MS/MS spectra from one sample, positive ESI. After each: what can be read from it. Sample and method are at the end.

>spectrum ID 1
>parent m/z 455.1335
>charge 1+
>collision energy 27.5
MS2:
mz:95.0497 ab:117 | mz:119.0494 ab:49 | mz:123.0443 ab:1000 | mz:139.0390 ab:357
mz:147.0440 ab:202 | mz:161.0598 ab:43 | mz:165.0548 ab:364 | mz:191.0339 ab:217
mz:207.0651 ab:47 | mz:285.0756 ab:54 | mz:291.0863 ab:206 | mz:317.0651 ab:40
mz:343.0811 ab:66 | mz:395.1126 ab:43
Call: The ion is C24H23O9+.
Peak assignments: 395.1126 C22H19O7+; 343.0811 C18H15O7+; 317.0651 C16H13O7+; 291.0863 C15H15O6+; 285.0756 C16H13O5+; 207.0651 C11H11O4+; 191.0339 C10H7O4+; 165.0548 C9H9O3+; 161.0598 C10H9O2+; 147.0440 C9H7O2+; 139.0390 C7H7O3+; 123.0443 C7H7O2+; 119.0494 C8H7O+; 95.0497 C6H7O+

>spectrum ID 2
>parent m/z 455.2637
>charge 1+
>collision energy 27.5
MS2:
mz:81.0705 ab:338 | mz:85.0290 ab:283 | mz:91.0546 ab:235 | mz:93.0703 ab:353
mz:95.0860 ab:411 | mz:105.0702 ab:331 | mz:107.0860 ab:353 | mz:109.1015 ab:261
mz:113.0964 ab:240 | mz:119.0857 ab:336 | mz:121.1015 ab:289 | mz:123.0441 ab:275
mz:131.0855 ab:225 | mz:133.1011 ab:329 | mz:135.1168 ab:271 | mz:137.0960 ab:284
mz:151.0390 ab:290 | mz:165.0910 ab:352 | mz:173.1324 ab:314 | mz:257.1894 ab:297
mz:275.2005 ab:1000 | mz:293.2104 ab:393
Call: The ion is C24H39O8+.
Peak assignments: 293.2104 C18H29O3+; 275.2005 C18H27O2+; 257.1894 C18H25O+; 173.1324 C13H17+; 165.0910 C10H13O2+; 151.0390 C8H7O3+; 137.0960 C9H13O+; 135.1168 C10H15+; 133.1011 C10H13+; 131.0855 C10H11+; 123.0441 C7H7O2+; 121.1015 C9H13+; 119.0857 C9H11+; 113.0964 C7H13O+; 109.1015 C8H13+; 107.0860 C8H11+; 105.0702 C8H9+; 95.0860 C7H11+; 93.0703 C7H9+; 91.0546 C7H7+; 85.0290 C4H5O2+; 81.0705 C6H9+

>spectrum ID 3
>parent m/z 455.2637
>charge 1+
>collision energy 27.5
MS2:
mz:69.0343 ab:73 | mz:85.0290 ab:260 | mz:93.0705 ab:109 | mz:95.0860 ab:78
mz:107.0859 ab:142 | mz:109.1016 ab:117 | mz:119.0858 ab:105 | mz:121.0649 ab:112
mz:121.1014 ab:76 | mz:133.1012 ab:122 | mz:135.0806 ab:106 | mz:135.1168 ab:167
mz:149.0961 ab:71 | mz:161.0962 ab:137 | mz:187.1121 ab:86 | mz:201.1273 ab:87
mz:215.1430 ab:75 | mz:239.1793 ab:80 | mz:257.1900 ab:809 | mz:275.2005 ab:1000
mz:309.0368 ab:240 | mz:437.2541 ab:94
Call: C24H39O8+; most likely C24H38O8 as [M+H]+. No structure assigned.
Peak assignments: 437.2541 C24H37O7+; 275.2005 C18H27O2+; 257.1900 C18H25O+; 239.1793 C18H23+; 215.1430 C15H19O+; 201.1273 C14H17O+; 187.1121 C13H15O+; 161.0962 C11H13O+; 149.0961 C10H13O+; 135.1168 C10H15+; 135.0806 C9H11O+; 133.1012 C10H13+; 121.1014 C9H13+; 121.0649 C8H9O+; 119.0858 C9H11+; 109.1016 C8H13+; 107.0859 C8H11+; 95.0860 C7H11+; 93.0705 C7H9+; 85.0290 C4H5O2+; 69.0343 C4H5O+

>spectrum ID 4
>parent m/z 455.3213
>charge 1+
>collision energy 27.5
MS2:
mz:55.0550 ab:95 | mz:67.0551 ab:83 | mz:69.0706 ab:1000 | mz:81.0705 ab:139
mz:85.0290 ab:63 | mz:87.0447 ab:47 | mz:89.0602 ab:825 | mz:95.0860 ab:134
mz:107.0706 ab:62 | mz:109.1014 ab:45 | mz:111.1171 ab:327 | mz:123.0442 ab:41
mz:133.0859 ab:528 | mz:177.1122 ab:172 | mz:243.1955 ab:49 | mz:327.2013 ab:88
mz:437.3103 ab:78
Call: C22H47O9+; most likely C22H46O9 as [M+H]+. No structure assigned.
Peak assignments: 437.3103 C22H45O8+; 327.2013 C14H31O8+; 243.1955 C14H27O3+; 177.1122 C8H17O4+; 133.0859 C6H13O3+; 123.0442 C7H7O2+; 111.1171 C8H15+; 109.1014 C8H13+; 107.0706 C4H11O3+; 95.0860 C7H11+; 89.0602 C4H9O2+; 87.0447 C4H7O2+; 85.0290 C4H5O2+; 81.0705 C6H9+; 69.0706 C5H9+; 67.0551 C5H7+; 55.0550 C4H7+
Possible structures for C22H46O9 [M+H]+ (probability): CCCCCCC(O)COCCOCCOCCOCCOCCOCCOCCO: 0.36; not listed: 0.64

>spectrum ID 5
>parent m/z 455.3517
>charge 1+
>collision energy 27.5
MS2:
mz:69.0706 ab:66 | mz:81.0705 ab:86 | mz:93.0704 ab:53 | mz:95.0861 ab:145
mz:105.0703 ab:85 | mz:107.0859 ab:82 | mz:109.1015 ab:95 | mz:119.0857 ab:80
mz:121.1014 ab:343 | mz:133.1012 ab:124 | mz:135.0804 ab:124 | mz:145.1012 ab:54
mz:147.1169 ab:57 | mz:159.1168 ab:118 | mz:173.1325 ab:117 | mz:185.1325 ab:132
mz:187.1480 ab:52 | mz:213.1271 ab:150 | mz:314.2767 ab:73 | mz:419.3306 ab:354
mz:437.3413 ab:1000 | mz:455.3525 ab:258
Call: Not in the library, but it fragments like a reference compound (C=C(C)C1CCC2(C)C(CCC3C4(C)CCC(C)(C)C(O)C4CCC32C)C1(C)CCC(=O)O) offset by -4.0313 = -H4. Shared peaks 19, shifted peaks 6. Ion C30H47O3+, neutral C30H46O3. Most simply four fewer hydrogens (two more double bonds or rings), position undetermined. The formula is firmer than the structure.
Peak assignments: 455.3525 C30H47O3+ precursor; 437.3413 C30H45O2+; 419.3306 C30H43O+; 187.1480 C14H19+; 185.1325 C14H17+; 159.1168 C12H15+; 147.1169 C11H15+; 145.1012 C11H13+; 133.1012 C10H13+; 121.1014 C9H13+; 119.0857 C9H11+; 109.1015 C8H13+; 107.0859 C8H11+; 105.0703 C8H9+; 95.0861 C7H11+; 93.0704 C7H9+; 81.0705 C6H9+; 69.0706 C5H9+

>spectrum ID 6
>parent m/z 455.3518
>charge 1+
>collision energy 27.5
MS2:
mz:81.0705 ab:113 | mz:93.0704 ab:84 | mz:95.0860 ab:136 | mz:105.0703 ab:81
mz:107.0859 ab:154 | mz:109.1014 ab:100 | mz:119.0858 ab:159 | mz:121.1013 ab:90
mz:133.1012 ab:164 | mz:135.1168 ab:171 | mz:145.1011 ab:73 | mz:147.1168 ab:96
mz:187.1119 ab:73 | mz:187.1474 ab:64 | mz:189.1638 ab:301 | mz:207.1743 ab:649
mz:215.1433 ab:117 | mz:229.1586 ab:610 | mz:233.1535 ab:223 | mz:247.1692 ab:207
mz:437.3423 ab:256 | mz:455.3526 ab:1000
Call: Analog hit: Protopanaxatriol | CC(C)=CCCC(C)(O)C1CCC2(C)C1C(O)CC1C3(C)CCC(O)C(C)(C)C3C(O)CC12C | [M+H-2H2O]+ | delta +13.9793 | +O -H2. 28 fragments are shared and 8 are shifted. Ion formula C30H47O3+. The scaffold is a hypothesis.
Peak assignments: 455.3526 C30H47O3+ precursor; 437.3423 C30H45O2+; 229.1586 C16H21O+; 215.1433 C15H19O+; 207.1743 C14H23O+; 189.1638 C14H21+; 187.1474 C14H19+; 187.1119 C13H15O+; 147.1168 C11H15+; 145.1011 C11H13+; 135.1168 C10H15+; 133.1012 C10H13+; 121.1013 C9H13+; 119.0858 C9H11+; 109.1014 C8H13+; 107.0859 C8H11+; 105.0703 C8H9+; 95.0860 C7H11+; 93.0704 C7H9+; 81.0705 C6H9+

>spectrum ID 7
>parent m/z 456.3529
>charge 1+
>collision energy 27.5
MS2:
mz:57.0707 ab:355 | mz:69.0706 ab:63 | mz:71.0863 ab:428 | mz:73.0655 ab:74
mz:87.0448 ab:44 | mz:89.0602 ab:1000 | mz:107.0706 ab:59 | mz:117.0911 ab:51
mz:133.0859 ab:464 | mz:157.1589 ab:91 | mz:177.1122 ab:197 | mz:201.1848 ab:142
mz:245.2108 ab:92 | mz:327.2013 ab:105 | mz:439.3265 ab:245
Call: C22H50NO8+; most likely C22H46O8 as [M+NH4]+. No structure assigned. Class: Organooxygen compounds.
Peak assignments: 439.3265 C22H47O8+; 327.2013 C14H31O8+; 245.2108 C14H29O3+; 201.1848 C12H25O2+; 177.1122 C8H17O4+; 157.1589 C10H21O+; 133.0859 C6H13O3+; 117.0911 C6H13O2+; 107.0706 C4H11O3+; 89.0602 C4H9O2+; 87.0448 C4H7O2+; 73.0655 C4H9O+; 71.0863 C5H11+; 69.0706 C5H9+; 57.0707 C4H9+
Possible structures for C22H46O8 [M+NH4]+ (probability): CCCCCCCCOCCOCCOCCOCCOCCOCCOCCO: 0.47; CCCCC(CC)COCCOCCOCCOCCOCCOCCOCCO: 0.09; not listed: 0.44

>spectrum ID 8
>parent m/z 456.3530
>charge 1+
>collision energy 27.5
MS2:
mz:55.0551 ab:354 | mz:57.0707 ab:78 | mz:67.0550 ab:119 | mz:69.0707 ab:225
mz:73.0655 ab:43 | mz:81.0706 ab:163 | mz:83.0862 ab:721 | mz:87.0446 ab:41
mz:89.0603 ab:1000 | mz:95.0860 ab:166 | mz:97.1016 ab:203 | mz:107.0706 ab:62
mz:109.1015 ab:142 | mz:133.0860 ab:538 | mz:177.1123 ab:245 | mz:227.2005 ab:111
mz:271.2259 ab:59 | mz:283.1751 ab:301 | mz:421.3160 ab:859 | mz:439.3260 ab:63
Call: C22H50NO8+; most likely C22H46O8 as [M+NH4]+. No structure assigned. Class: Organooxygen compounds.
Peak assignments: 439.3260 C22H47O8+; 421.3160 C22H45O7+; 283.1751 C12H27O7+; 227.2005 C14H27O2+; 177.1123 C8H17O4+; 133.0860 C6H13O3+; 109.1015 C8H13+; 107.0706 C4H11O3+; 97.1016 C7H13+; 95.0860 C7H11+; 89.0603 C4H9O2+; 87.0446 C4H7O2+; 83.0862 C6H11+; 81.0706 C6H9+; 73.0655 C4H9O+; 69.0707 C5H9+; 67.0550 C5H7+; 57.0707 C4H9+; 55.0551 C4H7+
Possible structures for C22H46O8 [M+NH4]+ (probability): CCCCCCCCC(O)COCCOCCOCCOCCOCCOCCO: 0.30; not listed: 0.70

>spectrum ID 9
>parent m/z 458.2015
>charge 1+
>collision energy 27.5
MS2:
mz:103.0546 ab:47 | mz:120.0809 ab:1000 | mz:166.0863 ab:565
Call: Tentative composition C21H32NO10+.
Peak assignments: 166.0863 C9H12NO2+; 120.0809 C8H10N+; 103.0546 C8H7+

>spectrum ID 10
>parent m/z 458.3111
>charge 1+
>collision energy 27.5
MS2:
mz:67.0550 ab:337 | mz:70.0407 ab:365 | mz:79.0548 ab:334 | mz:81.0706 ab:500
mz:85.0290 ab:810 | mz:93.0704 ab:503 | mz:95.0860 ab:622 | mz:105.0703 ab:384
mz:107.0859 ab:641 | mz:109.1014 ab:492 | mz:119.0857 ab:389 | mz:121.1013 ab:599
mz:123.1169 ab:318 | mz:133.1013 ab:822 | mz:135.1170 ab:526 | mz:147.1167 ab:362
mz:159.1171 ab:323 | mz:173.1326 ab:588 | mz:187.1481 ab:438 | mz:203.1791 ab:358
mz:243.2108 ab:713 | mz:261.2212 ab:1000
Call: Tentative composition C24H44NO7+.
Peak assignments: 261.2212 C18H29O+; 243.2108 C18H27+; 203.1791 C15H23+; 187.1481 C14H19+; 173.1326 C13H17+; 159.1171 C12H15+; 147.1167 C11H15+; 135.1170 C10H15+; 133.1013 C10H13+; 123.1169 C9H15+; 121.1013 C9H13+; 119.0857 C9H11+; 109.1014 C8H13+; 107.0859 C8H11+; 105.0703 C8H9+; 95.0860 C7H11+; 93.0704 C7H9+; 85.0290 C4H5O2+; 81.0706 C6H9+; 79.0548 C6H7+; 67.0550 C5H7+

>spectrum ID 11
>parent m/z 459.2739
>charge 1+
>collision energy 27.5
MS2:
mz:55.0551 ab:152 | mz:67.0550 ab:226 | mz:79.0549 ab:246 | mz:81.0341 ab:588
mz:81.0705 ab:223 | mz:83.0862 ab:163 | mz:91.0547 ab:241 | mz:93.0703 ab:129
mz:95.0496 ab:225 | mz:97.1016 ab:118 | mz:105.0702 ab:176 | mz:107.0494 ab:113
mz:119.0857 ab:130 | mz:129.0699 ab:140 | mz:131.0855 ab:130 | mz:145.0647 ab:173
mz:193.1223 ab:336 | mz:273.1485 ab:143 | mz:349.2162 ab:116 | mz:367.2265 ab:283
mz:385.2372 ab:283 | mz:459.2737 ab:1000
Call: The ion is C27H39O6+.
Peak assignments: 459.2737 C27H39O6+ precursor; 385.2372 C24H33O4+; 367.2265 C24H31O3+; 349.2162 C24H29O2+; 273.1485 C17H21O3+; 193.1223 C12H17O2+; 145.0647 C10H9O+; 131.0855 C10H11+; 129.0699 C10H9+; 119.0857 C9H11+; 107.0494 C7H7O+; 105.0702 C8H9+; 97.1016 C7H13+; 95.0496 C6H7O+; 93.0703 C7H9+; 91.0547 C7H7+; 83.0862 C6H11+; 81.0705 C6H9+; 81.0341 C5H5O+; 79.0549 C6H7+; 67.0550 C5H7+; 55.0551 C4H7+

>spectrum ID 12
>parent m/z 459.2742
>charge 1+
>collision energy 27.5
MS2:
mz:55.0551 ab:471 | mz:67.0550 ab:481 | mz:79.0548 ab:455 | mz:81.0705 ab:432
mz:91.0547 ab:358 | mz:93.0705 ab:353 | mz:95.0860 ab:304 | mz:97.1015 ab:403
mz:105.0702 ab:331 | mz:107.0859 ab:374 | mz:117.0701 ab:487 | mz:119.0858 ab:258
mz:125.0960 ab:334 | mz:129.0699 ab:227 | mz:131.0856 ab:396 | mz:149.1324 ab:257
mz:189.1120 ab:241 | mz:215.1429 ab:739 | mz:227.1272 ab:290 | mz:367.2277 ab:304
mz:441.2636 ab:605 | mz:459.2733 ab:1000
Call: The ion is C27H39O6+.
Peak assignments: 459.2733 C27H39O6+ precursor; 441.2636 C27H37O5+; 367.2277 C24H31O3+; 227.1272 C12H19O4+; 215.1429 C15H19O+; 189.1120 C9H17O4+; 149.1324 C11H17+; 131.0856 C10H11+; 129.0699 C10H9+; 125.0960 C8H13O+; 119.0858 C9H11+; 117.0701 C9H9+; 107.0859 C8H11+; 105.0702 C8H9+; 97.1015 C7H13+; 95.0860 C7H11+; 93.0705 C7H9+; 91.0547 C7H7+; 81.0705 C6H9+; 79.0548 C6H7+; 67.0550 C5H7+; 55.0551 C4H7+

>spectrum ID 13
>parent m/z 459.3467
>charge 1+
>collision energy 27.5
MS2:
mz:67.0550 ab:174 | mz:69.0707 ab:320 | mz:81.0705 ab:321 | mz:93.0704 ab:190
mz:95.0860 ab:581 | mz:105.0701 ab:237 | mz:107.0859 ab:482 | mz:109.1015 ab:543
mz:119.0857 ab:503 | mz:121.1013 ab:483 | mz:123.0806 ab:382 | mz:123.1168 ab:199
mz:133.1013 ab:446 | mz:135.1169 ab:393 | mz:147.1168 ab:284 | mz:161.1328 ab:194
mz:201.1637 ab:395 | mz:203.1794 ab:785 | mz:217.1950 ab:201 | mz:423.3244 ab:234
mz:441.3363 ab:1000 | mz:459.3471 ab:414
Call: C29H47O4+; most likely C29H46O4 as [M+H]+. No structure assigned.
Peak assignments: 459.3471 C29H47O4+ precursor; 441.3363 C29H45O3+; 217.1950 C16H25+; 203.1794 C15H23+; 201.1637 C15H21+; 161.1328 C12H17+; 147.1168 C11H15+; 135.1169 C10H15+; 133.1013 C10H13+; 123.1168 C9H15+; 123.0806 C8H11O+; 121.1013 C9H13+; 119.0857 C9H11+; 109.1015 C8H13+; 107.0859 C8H11+; 105.0701 C8H9+; 95.0860 C7H11+; 93.0704 C7H9+; 81.0705 C6H9+; 69.0707 C5H9+; 67.0550 C5H7+

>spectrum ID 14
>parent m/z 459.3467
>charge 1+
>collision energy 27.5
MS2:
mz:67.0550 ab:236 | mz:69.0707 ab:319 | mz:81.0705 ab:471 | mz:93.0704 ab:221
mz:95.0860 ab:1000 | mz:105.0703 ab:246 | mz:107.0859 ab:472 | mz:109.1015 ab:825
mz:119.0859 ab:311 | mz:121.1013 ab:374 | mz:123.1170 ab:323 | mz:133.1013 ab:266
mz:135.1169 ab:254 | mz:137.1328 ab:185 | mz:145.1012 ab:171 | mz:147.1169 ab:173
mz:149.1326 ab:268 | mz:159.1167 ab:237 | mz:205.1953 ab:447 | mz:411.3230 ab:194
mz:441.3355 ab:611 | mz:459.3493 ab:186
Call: Tentative composition C29H47O4+.
Peak assignments: 459.3493 C29H47O4+ precursor; 441.3355 C29H45O3+; 205.1953 C15H25+; 159.1167 C12H15+; 149.1326 C11H17+; 147.1169 C11H15+; 145.1012 C11H13+; 137.1328 C10H17+; 135.1169 C10H15+; 133.1013 C10H13+; 123.1170 C9H15+; 121.1013 C9H13+; 119.0859 C9H11+; 109.1015 C8H13+; 107.0859 C8H11+; 105.0703 C8H9+; 95.0860 C7H11+; 93.0704 C7H9+; 81.0705 C6H9+; 69.0707 C5H9+; 67.0550 C5H7+

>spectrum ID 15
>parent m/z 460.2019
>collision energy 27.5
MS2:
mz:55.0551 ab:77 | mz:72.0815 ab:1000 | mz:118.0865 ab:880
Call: No annotation.

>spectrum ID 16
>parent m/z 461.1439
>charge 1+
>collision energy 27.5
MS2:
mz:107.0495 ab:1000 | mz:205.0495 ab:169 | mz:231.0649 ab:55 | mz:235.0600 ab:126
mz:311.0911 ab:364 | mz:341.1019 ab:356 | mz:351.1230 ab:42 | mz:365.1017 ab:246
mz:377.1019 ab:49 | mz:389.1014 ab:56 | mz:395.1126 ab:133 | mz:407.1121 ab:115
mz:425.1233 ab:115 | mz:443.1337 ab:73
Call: The ion is C23H25O10+.
Peak assignments: 443.1337 C23H23O9+; 425.1233 C23H21O8+; 407.1121 C23H19O7+; 395.1126 C22H19O7+; 389.1014 C23H17O6+; 377.1019 C22H17O6+; 365.1017 C21H17O6+; 351.1230 C21H19O5+; 341.1019 C19H17O6+; 311.0911 C18H15O5+; 235.0600 C12H11O5+; 231.0649 C13H11O4+; 205.0495 C11H9O4+; 107.0495 C7H7O+

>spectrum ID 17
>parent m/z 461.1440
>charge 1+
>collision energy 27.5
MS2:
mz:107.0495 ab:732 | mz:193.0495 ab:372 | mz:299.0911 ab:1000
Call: The ion is C23H25O10+.
Peak assignments: 299.0911 C17H15O5+; 193.0495 C10H9O4+; 107.0495 C7H7O+

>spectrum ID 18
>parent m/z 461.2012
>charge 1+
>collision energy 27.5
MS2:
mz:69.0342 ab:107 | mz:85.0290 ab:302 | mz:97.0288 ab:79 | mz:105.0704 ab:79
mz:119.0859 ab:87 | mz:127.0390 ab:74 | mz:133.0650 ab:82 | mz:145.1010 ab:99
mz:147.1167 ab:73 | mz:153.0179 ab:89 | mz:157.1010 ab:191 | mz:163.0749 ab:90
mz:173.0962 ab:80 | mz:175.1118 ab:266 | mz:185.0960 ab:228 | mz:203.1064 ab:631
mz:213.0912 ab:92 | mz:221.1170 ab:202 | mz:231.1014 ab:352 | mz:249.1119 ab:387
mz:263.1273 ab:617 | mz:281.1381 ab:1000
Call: C21H33O11+; most likely C21H32O11 as [M+H]+. No structure assigned.
Peak assignments: 281.1381 C15H21O5+; 263.1273 C15H19O4+; 249.1119 C14H17O4+; 231.1014 C14H15O3+; 221.1170 C13H17O3+; 213.0912 C14H13O2+; 203.1064 C13H15O2+; 185.0960 C13H13O+; 175.1118 C12H15O+; 173.0962 C12H13O+; 163.0749 C10H11O2+; 157.1010 C12H13+; 153.0179 C7H5O4+; 147.1167 C11H15+; 145.1010 C11H13+; 133.0650 C9H9O+; 127.0390 C6H7O3+; 119.0859 C9H11+; 105.0704 C8H9+; 97.0288 C5H5O2+; 85.0290 C4H5O2+; 69.0342 C4H5O+

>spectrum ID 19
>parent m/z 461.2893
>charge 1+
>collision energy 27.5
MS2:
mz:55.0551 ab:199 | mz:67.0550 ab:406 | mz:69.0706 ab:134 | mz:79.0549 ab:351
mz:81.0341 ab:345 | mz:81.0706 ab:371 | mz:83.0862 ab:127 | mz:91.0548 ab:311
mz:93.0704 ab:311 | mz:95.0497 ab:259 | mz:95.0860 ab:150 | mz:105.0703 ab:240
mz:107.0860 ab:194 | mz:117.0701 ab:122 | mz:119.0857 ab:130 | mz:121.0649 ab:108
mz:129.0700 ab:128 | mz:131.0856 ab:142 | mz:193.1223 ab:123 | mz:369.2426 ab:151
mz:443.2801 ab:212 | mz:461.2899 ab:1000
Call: The ion is C27H41O6+.
Peak assignments: 461.2899 C27H41O6+ precursor; 443.2801 C27H39O5+; 369.2426 C24H33O3+; 193.1223 C12H17O2+; 131.0856 C10H11+; 129.0700 C10H9+; 121.0649 C8H9O+; 119.0857 C9H11+; 117.0701 C9H9+; 107.0860 C8H11+; 105.0703 C8H9+; 95.0860 C7H11+; 95.0497 C6H7O+; 93.0704 C7H9+; 91.0548 C7H7+; 83.0862 C6H11+; 81.0706 C6H9+; 81.0341 C5H5O+; 79.0549 C6H7+; 69.0706 C5H9+; 67.0550 C5H7+; 55.0551 C4H7+

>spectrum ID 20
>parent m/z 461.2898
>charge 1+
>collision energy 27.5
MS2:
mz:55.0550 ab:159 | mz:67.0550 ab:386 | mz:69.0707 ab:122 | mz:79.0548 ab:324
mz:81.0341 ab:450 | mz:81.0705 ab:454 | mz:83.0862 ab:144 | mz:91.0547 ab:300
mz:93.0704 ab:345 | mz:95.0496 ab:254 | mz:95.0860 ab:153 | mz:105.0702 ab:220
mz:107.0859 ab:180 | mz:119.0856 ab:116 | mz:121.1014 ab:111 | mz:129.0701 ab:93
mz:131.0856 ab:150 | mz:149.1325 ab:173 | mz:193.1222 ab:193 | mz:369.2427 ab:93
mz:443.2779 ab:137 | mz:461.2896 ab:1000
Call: The ion is C27H41O6+.
Peak assignments: 461.2896 C27H41O6+ precursor; 369.2427 C24H33O3+; 193.1222 C12H17O2+; 149.1325 C11H17+; 131.0856 C10H11+; 129.0701 C10H9+; 121.1014 C9H13+; 119.0856 C9H11+; 107.0859 C8H11+; 105.0702 C8H9+; 95.0860 C7H11+; 95.0496 C6H7O+; 93.0704 C7H9+; 91.0547 C7H7+; 83.0862 C6H11+; 81.0705 C6H9+; 81.0341 C5H5O+; 79.0548 C6H7+; 69.0707 C5H9+; 67.0550 C5H7+; 55.0550 C4H7+

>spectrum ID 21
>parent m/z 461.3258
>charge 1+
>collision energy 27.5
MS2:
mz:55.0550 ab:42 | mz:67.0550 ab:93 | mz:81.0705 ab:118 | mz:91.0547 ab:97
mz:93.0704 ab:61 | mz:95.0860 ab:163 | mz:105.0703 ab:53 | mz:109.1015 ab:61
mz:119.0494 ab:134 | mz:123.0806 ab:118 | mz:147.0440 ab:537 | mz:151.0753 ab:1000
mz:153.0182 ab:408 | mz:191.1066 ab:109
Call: The ion is C28H45O5+. Class: Prenol lipids.
Peak assignments: 191.1066 C12H15O2+; 153.0182 C7H5O4+; 151.0753 C9H11O2+; 147.0440 C9H7O2+; 123.0806 C8H11O+; 119.0494 C8H7O+; 109.1015 C8H13+; 105.0703 C8H9+; 95.0860 C7H11+; 93.0704 C7H9+; 91.0547 C7H7+; 81.0705 C6H9+; 67.0550 C5H7+; 55.0550 C4H7+

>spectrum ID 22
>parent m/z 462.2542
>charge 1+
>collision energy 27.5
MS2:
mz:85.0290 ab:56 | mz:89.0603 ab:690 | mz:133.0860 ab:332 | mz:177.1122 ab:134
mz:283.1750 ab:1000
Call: C18H40NO12+; most likely C18H36O12 as [M+NH4]+. No structure assigned. Class: Organooxygen compounds.
Peak assignments: 283.1750 C12H27O7+; 177.1122 C8H17O4+; 133.0860 C6H13O3+; 89.0603 C4H9O2+; 85.0290 C4H5O2+
Possible structures for C18H36O12 [M+NH4]+ (probability): OCCOCCOCCOCCOCCOCCOC1OC(CO)C(O)C(O)C1O (in silico): 0.20; not listed: 0.80

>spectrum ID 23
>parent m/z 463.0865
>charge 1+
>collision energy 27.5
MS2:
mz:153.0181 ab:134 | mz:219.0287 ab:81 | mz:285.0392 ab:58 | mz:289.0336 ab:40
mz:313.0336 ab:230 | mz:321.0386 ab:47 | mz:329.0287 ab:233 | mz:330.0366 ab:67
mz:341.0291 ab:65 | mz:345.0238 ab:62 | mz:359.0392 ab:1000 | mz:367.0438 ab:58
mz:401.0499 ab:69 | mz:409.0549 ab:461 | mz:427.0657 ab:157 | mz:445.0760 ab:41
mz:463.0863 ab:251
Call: The ion is C21H19O12+.
Peak assignments: 463.0863 C21H19O12+ precursor; 445.0760 C21H17O11+; 427.0657 C21H15O10+; 409.0549 C21H13O9+; 401.0499 C19H13O10+; 359.0392 C17H11O9+; 345.0238 C16H9O9+; 341.0291 C17H9O8+; 329.0287 C16H9O8+; 313.0336 C16H9O7+; 289.0336 C14H9O7+; 285.0392 C15H9O6+; 219.0287 C11H7O5+; 153.0181 C7H5O4+

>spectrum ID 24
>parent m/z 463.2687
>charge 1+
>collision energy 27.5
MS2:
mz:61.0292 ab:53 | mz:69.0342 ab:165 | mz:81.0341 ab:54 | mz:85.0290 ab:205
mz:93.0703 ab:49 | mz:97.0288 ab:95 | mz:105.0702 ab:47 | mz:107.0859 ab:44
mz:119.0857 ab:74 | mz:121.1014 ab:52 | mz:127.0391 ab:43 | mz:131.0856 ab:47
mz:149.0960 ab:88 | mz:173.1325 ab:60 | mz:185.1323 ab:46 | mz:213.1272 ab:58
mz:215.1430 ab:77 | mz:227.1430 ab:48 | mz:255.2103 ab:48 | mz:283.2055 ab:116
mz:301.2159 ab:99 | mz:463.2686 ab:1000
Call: The ion is C26H39O7+.
Peak assignments: 463.2686 C26H39O7+ precursor; 301.2159 C20H29O2+; 283.2055 C20H27O+; 255.2103 C19H27+; 227.1430 C16H19O+; 215.1430 C15H19O+; 213.1272 C15H17O+; 185.1323 C14H17+; 173.1325 C13H17+; 149.0960 C10H13O+; 131.0856 C10H11+; 127.0391 C6H7O3+; 121.1014 C9H13+; 119.0857 C9H11+; 107.0859 C8H11+; 105.0702 C8H9+; 97.0288 C5H5O2+; 93.0703 C7H9+; 85.0290 C4H5O2+; 81.0341 C5H5O+; 69.0342 C4H5O+; 61.0292 C2H5O2+

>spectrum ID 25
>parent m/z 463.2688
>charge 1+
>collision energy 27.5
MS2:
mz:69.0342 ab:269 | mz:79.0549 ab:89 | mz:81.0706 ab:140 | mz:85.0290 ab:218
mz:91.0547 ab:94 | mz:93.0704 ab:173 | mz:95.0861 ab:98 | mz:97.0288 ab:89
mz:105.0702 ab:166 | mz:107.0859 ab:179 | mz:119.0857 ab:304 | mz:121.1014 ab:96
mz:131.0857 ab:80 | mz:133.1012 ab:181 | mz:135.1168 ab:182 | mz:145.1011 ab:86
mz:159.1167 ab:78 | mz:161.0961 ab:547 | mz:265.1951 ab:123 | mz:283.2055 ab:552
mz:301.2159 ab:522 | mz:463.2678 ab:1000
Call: The ion is C26H39O7+.
Peak assignments: 463.2678 C26H39O7+ precursor; 301.2159 C20H29O2+; 283.2055 C20H27O+; 265.1951 C20H25+; 161.0961 C11H13O+; 159.1167 C12H15+; 145.1011 C11H13+; 135.1168 C10H15+; 133.1012 C10H13+; 131.0857 C10H11+; 121.1014 C9H13+; 119.0857 C9H11+; 107.0859 C8H11+; 105.0702 C8H9+; 97.0288 C5H5O2+; 95.0861 C7H11+; 93.0704 C7H9+; 91.0547 C7H7+; 85.0290 C4H5O2+; 81.0706 C6H9+; 79.0549 C6H7+; 69.0342 C4H5O+

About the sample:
Source given for the study: Vernicia fordii
Mass spectrometer: Q Exactive
Project: Reference metabolome of Vernicia fordii, several tissues, redundant spectra removed
